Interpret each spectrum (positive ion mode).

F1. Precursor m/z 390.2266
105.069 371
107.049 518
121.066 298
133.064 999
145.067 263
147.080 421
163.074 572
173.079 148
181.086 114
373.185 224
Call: Ion formula C22H32NO5+; adduct and structure open. Retention 7.0 min.
Peak assignments: m/z 105.069 C8H9+; m/z 107.049 C7H7O+; m/z 121.066 C8H9O+; m/z 133.064 C9H9O+; m/z 147.080 C10H11O+; m/z 163.074 C10H11O2+; m/z 173.079 C8H13O4+; m/z 181.086 C10H13O3+

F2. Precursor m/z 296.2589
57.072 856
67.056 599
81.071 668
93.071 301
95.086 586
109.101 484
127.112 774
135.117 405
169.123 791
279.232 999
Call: Ion formula C18H34NO2+; adduct and structure open. Retention 7.0 min.
Peak assignments: m/z 67.056 C5H7+; m/z 81.071 C6H9+; m/z 93.071 C7H9+; m/z 95.086 C7H11+; m/z 109.101 C8H13+ (loss of C10H21NO2); m/z 127.112 C8H15O+ (loss of C10H19NO); m/z 135.117 C10H15+ (loss of C8H19NO2); m/z 169.123 C10H17O2+ (loss of C8H17N); m/z 279.232 C18H31O2+ (loss of NH3)

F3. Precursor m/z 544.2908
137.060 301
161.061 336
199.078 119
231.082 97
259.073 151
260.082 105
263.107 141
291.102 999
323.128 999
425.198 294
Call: Likely formula C30H38O8 ([M+NH4]+, ion C30H42NO8+). Class: 2-arylbenzofuran flavonoids. Retention 7.0 min.
Peak assignments: m/z 137.060 C8H9O2+; m/z 161.061 C10H9O2+; m/z 231.082 C17H11O+; m/z 263.107 C18H15O2+; m/z 291.102 C19H15O3+; m/z 323.128 C20H19O4+; m/z 425.198 C25H29O6+ (loss of C5H13NO2)
Possible structures for C30H38O8 [M+NH4]+ (probability): COc1cc(C2Oc3c(OC)cc(C=CCOC(=O)CC(C)C)cc3C2COC(=O)CC(C)C)ccc1O: 0.49; something else: 0.51

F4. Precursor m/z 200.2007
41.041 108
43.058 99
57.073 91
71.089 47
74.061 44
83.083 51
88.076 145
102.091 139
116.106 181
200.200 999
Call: Likely formula C12H25NO ([M+H]+, ion C12H26NO+). Retention 7.1 min.
Peak assignments: m/z 74.061 C3H8NO+ (loss of C9H18); m/z 88.076 C4H10NO+ (loss of C8H16); m/z 102.091 C5H12NO+ (loss of C7H14); m/z 116.106 C6H14NO+ (loss of C6H12); m/z 200.200 C12H26NO+ (precursor)
Possible structures for C12H25NO [M+H]+ (probability): Dodecanamide, CCCCCCCCCCCC(N)=O: 0.38; N,N-Dimethyldecanamide, CCCCCCCCCC(=O)N(C)C: 0.04; something else: 0.58

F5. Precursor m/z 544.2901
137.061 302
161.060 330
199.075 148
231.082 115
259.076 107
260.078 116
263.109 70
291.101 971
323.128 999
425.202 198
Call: Likely formula C30H38O8 ([M+NH4]+, ion C30H42NO8+). Retention 7.1 min.
Peak assignments: m/z 137.061 C8H9O2+; m/z 161.060 C10H9O2+; m/z 199.075 C13H11O2+; m/z 231.082 C17H11O+; m/z 259.076 C18H11O2+; m/z 260.078 C10H14NO7+; m/z 263.109 C18H15O2+; m/z 291.101 C19H15O3+; m/z 323.128 C20H19O4+
Possible structures for C30H38O8 [M+NH4]+ (probability): COc1cc(C2Oc3c(OC)cc(C=CCOC(=O)CC(C)C)cc3C2COC(=O)CC(C)C)ccc1O: 0.49; something else: 0.51

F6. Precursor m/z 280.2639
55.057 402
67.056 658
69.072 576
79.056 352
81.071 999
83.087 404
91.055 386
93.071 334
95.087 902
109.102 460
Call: Ion formula C18H34NO+; adduct and structure open. Retention 7.1 min.
Peak assignments: m/z 79.056 C6H7+; m/z 81.071 C6H9+ (loss of C12H25NO); m/z 83.087 C6H11+ (loss of C12H23NO); m/z 91.055 C7H7+ (loss of C11H27NO); m/z 93.071 C7H9+ (loss of C11H25NO); m/z 95.087 C7H11+ (loss of C11H23NO); m/z 109.102 C8H13+ (loss of C10H21NO)

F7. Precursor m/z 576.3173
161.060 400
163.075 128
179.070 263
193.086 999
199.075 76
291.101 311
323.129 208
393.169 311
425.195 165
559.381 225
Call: Likely formula C31H42O9 ([M+NH4]+, ion C31H46NO9+). Retention 7.1 min.
Peak assignments: m/z 161.060 C10H9O2+; m/z 163.075 C10H11O2+; m/z 179.070 C10H11O3+; m/z 193.086 C11H13O3+; m/z 199.075 C13H11O2+; m/z 291.101 C19H15O3+
Possible structures for C31H42O9 [M+NH4]+ (probability): COc1cc(C(OC)C(COC(=O)CC(C)C)Oc2ccc(C=CCOC(=O)CC(C)C)cc2OC)ccc1O: 0.13; something else: 0.87

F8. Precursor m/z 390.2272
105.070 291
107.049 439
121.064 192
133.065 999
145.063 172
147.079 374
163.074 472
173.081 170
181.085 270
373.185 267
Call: Ion formula C22H32NO5+; adduct and structure open. Retention 7.2 min.
Peak assignments: m/z 105.070 C8H9+; m/z 107.049 C7H7O+; m/z 121.064 C8H9O+; m/z 133.065 C9H9O+; m/z 147.079 C10H11O+; m/z 163.074 C10H11O2+; m/z 173.081 C8H13O4+; m/z 181.085 C10H13O3+

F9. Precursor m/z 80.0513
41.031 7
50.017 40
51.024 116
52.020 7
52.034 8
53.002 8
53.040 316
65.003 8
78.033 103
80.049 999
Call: Ion formula C5H6N+; adduct and structure open. Class: Pyridines and derivatives. Retention 7.2 min.
Peak assignments: m/z 51.024 C4H3+ (loss of CH3N); m/z 53.040 C4H5+ (loss of HCN); m/z 80.049 C5H6N+ (precursor)

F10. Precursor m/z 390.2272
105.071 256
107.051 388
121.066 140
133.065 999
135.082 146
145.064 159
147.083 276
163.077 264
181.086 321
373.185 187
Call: Ion formula C22H32NO5+; adduct and structure open. Retention 7.3 min.
Peak assignments: m/z 105.071 C8H9+; m/z 107.051 C7H7O+; m/z 121.066 C8H9O+; m/z 133.065 C9H9O+; m/z 135.082 C9H11O+; m/z 145.064 C10H9O+; m/z 163.077 C10H11O2+; m/z 181.086 C10H13O3+

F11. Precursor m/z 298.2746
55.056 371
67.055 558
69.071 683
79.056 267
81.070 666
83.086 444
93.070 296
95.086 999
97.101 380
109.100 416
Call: Ion formula C18H36NO2+; adduct and structure open. Retention 7.3 min.
Peak assignments: m/z 55.056 C4H7+; m/z 67.055 C5H7+; m/z 69.071 C5H9+; m/z 79.056 C6H7+; m/z 81.070 C6H9+; m/z 83.086 C6H11+; m/z 93.070 C7H9+; m/z 95.086 C7H11+; m/z 97.101 C7H13+; m/z 109.100 C8H13+ (loss of C10H23NO2)

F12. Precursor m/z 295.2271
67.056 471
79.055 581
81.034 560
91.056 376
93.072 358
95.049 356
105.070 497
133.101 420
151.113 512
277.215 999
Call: Ion formula C18H31O3+; adduct and structure open. Retention 7.3 min.
Peak assignments: m/z 79.055 C6H7+; m/z 81.034 C5H5O+; m/z 91.056 C7H7+; m/z 95.049 C6H7O+; m/z 105.070 C8H9+ (loss of C10H22O3); m/z 133.101 C10H13+ (loss of C8H18O3); m/z 151.113 C10H15O+ (loss of C8H16O2); m/z 277.215 C18H29O2+ (loss of H2O)

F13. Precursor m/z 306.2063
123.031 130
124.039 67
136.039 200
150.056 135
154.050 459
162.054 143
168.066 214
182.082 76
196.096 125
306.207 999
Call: Likely formula C18H27NO3 ([M+H]+, ion C18H28NO3+). Retention 7.3 min.
Peak assignments: m/z 124.039 C6H6NO2+ (loss of C12H22O); m/z 136.039 C7H6NO2+ (loss of C11H22O); m/z 150.056 C8H8NO2+ (loss of C10H20O); m/z 154.050 C7H8NO3+ (loss of C11H20); m/z 162.054 C9H8NO2+ (loss of C9H20O); m/z 168.066 C8H10NO3+ (loss of C10H18); m/z 182.082 C9H12NO3+ (loss of C9H16); m/z 196.096 C10H14NO3+ (loss of C8H14); m/z 306.207 C18H28NO3+ (precursor)
Possible structures for C18H27NO3 [M+H]+ (probability): C=CC1(C)CC(C)CC(C)C1c1c(OC)ccn(OC)c1=O: 0.09; CCC1Oc2ccn(OC)c(=O)c2C2C(C)CC(C)CC12C (in silico): 0.09; C=CC1(C)CC(C)CC(C)C1c1c(OC)n(OC)ccc1=O: 0.04; CCCC1Oc2ccn(O)c(=O)c2C2C(C)CC(C)CC12C (in silico): 0.03; something else: 0.75

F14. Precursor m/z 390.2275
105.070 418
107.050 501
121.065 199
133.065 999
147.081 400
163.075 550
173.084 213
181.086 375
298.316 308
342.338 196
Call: Ion formula C22H32NO5+; adduct and structure open. Retention 7.3 min.
Peak assignments: m/z 105.070 C8H9+; m/z 107.050 C7H7O+; m/z 121.065 C8H9O+; m/z 133.065 C9H9O+; m/z 147.081 C10H11O+; m/z 163.075 C10H11O2+; m/z 181.086 C10H13O3+

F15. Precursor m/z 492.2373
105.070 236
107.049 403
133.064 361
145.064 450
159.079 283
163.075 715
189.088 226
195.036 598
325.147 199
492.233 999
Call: Ion formula C29H34NO6+; adduct and structure open. Retention 7.3 min.
Peak assignments: m/z 105.070 C8H9+; m/z 107.049 C7H7O+; m/z 133.064 C9H9O+; m/z 145.064 C10H9O+; m/z 159.079 C11H11O+; m/z 163.075 C10H11O2+; m/z 492.233 C29H34NO6+ (precursor)

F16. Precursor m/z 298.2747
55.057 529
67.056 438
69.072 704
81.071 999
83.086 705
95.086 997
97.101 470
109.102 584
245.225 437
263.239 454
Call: Ion formula C18H36NO2+; adduct and structure open. Retention 7.4 min.
Peak assignments: m/z 81.071 C6H9+; m/z 83.086 C6H11+; m/z 95.086 C7H11+; m/z 97.101 C7H13+; m/z 109.102 C8H13+ (loss of C10H23NO2); m/z 245.225 C18H29+ (loss of 2 H2O + NH3); m/z 263.239 C18H31O+ (loss of H2O + NH3)

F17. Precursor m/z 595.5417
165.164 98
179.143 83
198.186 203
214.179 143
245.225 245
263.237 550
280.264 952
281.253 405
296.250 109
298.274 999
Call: Ion formula C36H71N2O4+; adduct and structure open. Retention 7.4 min.
Peak assignments: m/z 165.164 C12H21+; m/z 179.143 C12H19O+; m/z 198.186 C12H24NO+; m/z 214.179 C12H24NO2+; m/z 245.225 C18H29+; m/z 263.237 C18H31O+; m/z 280.264 C18H34NO+; m/z 298.274 C18H36NO2+

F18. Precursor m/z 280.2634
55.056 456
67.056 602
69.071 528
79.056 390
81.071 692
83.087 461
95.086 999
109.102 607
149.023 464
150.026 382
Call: Ion formula C18H34NO+; adduct and structure open. Retention 7.4 min.
Peak assignments: m/z 67.056 C5H7+; m/z 69.071 C5H9+; m/z 81.071 C6H9+ (loss of C12H25NO); m/z 83.087 C6H11+ (loss of C12H23NO); m/z 95.086 C7H11+ (loss of C11H23NO); m/z 109.102 C8H13+ (loss of C10H21NO)

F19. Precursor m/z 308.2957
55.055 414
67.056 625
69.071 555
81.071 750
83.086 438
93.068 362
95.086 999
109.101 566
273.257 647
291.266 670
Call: Ion formula C20H38NO+; adduct and structure open. Retention 7.4 min.
Peak assignments: m/z 55.055 C4H7+; m/z 67.056 C5H7+; m/z 69.071 C5H9+; m/z 81.071 C6H9+; m/z 83.086 C6H11+; m/z 95.086 C7H11+; m/z 109.101 C8H13+ (loss of C12H25NO); m/z 273.257 C20H33+ (loss of H2O + NH3); m/z 291.266 C20H35O+ (loss of NH3)

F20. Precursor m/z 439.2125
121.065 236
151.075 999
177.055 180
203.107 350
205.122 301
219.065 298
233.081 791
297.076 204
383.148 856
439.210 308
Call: Likely formula C26H30O6 ([M+H]+, ion C26H31O6+). Retention 7.4 min.
Peak assignments: m/z 121.065 C8H9O+; m/z 151.075 C9H11O2+; m/z 177.055 C10H9O3+; m/z 203.107 C13H15O2+; m/z 205.122 C13H17O2+; m/z 219.065 C12H11O4+; m/z 233.081 C13H13O4+; m/z 297.076 C17H13O5+ (loss of C9H18O); m/z 383.148 C22H23O6+ (loss of C4H8); m/z 439.210 C26H31O6+ (precursor)

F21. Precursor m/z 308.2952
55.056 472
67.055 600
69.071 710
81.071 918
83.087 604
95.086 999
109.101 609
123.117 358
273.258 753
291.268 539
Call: Ion formula C20H38NO+; adduct and structure open. Retention 7.5 min.
Peak assignments: m/z 67.055 C5H7+; m/z 69.071 C5H9+; m/z 81.071 C6H9+; m/z 83.087 C6H11+; m/z 95.086 C7H11+; m/z 109.101 C8H13+ (loss of C12H25NO); m/z 123.117 C9H15+ (loss of C11H23NO); m/z 273.258 C20H33+ (loss of H2O + NH3); m/z 291.268 C20H35O+ (loss of NH3)

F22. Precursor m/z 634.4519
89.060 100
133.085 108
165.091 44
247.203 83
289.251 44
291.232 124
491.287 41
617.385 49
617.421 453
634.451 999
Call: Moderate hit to Nonoxynol-9, CCCCCCCCCc1ccc(OCCOCCOCCOCCOCCOCCOCCOCCOCCO)cc1; C33H60O10 as [M+NH4]+. The formula is firmer than the structure. Retention 7.6 min.
Peak assignments: m/z 89.060 C4H9O2+; m/z 133.085 C6H13O3+; m/z 165.091 C10H13O2+; m/z 291.232 C19H31O2+; m/z 491.287 C24H43O10+ (loss of C9H21N); m/z 617.421 C33H61O10+ (loss of NH3); m/z 634.451 C33H64NO10+ (precursor)

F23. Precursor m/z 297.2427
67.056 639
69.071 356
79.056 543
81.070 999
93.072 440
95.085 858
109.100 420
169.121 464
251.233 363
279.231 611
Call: Ion formula C18H33O3+; adduct and structure open. Retention 7.6 min.
Peak assignments: m/z 67.056 C5H7+; m/z 69.071 C5H9+; m/z 81.070 C6H9+; m/z 95.085 C7H11+; m/z 169.121 C10H17O2+ (loss of C8H16O); m/z 279.231 C18H31O2+ (loss of H2O)

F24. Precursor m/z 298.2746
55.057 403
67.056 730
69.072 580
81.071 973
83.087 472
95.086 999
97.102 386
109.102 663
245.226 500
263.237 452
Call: Ion formula C18H36NO2+; adduct and structure open. Retention 7.6 min.
Peak assignments: m/z 81.071 C6H9+; m/z 83.087 C6H11+; m/z 95.086 C7H11+; m/z 97.102 C7H13+; m/z 109.102 C8H13+ (loss of C10H23NO2); m/z 245.226 C18H29+ (loss of 2 H2O + NH3); m/z 263.237 C18H31O+ (loss of H2O + NH3)

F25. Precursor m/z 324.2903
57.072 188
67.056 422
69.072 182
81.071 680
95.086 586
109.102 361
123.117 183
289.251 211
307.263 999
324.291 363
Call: Ion formula C20H38NO2+; adduct and structure open. Retention 7.6 min.
Peak assignments: m/z 81.071 C6H9+; m/z 95.086 C7H11+; m/z 109.102 C8H13+; m/z 123.117 C9H15+; m/z 289.251 C20H33O+ (loss of H2O + NH3); m/z 307.263 C20H35O2+ (loss of NH3); m/z 324.291 C20H38NO2+ (precursor)

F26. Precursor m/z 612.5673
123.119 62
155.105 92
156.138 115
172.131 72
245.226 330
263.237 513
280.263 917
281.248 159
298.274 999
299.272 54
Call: Ion formula C36H74N3O4+; adduct and structure open. This ion alone may not settle the call. Retention 7.6 min.
Peak assignments: m/z 156.138 C9H18NO+; m/z 245.226 C18H29+; m/z 263.237 C18H31O+; m/z 280.263 C18H34NO+; m/z 281.248 C18H33O2+; m/z 298.274 C18H36NO2+

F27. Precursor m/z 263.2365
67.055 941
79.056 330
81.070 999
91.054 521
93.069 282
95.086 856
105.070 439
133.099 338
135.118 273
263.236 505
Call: Ion formula C18H31O+; adduct and structure open. Class: Fatty Acyls. Possibly an in-source product of F24. Retention 7.6 min.
Peak assignments: m/z 67.055 C5H7+ (loss of C13H24O); m/z 79.056 C6H7+ (loss of C12H24O); m/z 81.070 C6H9+ (loss of C12H22O); m/z 91.054 C7H7+ (loss of C11H24O); m/z 93.069 C7H9+ (loss of C11H22O); m/z 95.086 C7H11+ (loss of C11H20O); m/z 105.070 C8H9+ (loss of C10H22O); m/z 135.118 C10H15+ (loss of C8H16O); m/z 263.236 C18H31O+ (precursor)

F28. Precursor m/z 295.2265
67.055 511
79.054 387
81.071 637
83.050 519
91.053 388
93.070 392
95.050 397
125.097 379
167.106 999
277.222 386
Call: Likely formula C18H30O3 ([M+H]+, ion C18H31O3+). Retention 7.6 min.
Peak assignments: m/z 67.055 C5H7+; m/z 79.054 C6H7+; m/z 81.071 C6H9+; m/z 83.050 C5H7O+; m/z 91.053 C7H7+; m/z 93.070 C7H9+; m/z 95.050 C6H7O+; m/z 125.097 C8H13O+ (loss of C10H18O2); m/z 167.106 C10H15O2+ (loss of C8H16O)

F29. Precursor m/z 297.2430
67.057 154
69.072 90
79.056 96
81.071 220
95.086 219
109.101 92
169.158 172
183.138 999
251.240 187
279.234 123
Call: Ion formula C18H33O3+; adduct and structure open. Retention 7.7 min.
Peak assignments: m/z 81.071 C6H9+; m/z 95.086 C7H11+; m/z 109.101 C8H13+ (loss of C10H20O3); m/z 169.158 C11H21O+ (loss of C7H12O2); m/z 183.138 C11H19O2+ (loss of C7H14O); m/z 279.234 C18H31O2+ (loss of H2O)

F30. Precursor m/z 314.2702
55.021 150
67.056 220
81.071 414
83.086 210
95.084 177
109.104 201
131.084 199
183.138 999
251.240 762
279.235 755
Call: Ion formula C18H36NO3+; adduct and structure open. Retention 7.7 min.
Peak assignments: m/z 81.071 C6H9+; m/z 83.086 C6H11+; m/z 95.084 C7H11+; m/z 131.084 C10H11+ (loss of C8H25NO3); m/z 183.138 C11H19O2+ (loss of C7H17NO); m/z 251.240 C17H31O+ (loss of CH5NO2)

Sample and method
Mass spectrometer: TripleTOF 5600
Method: positive mode, TripleTOF 5600
Run type: pooled QC
Title: Nitrogen deposition soil samples
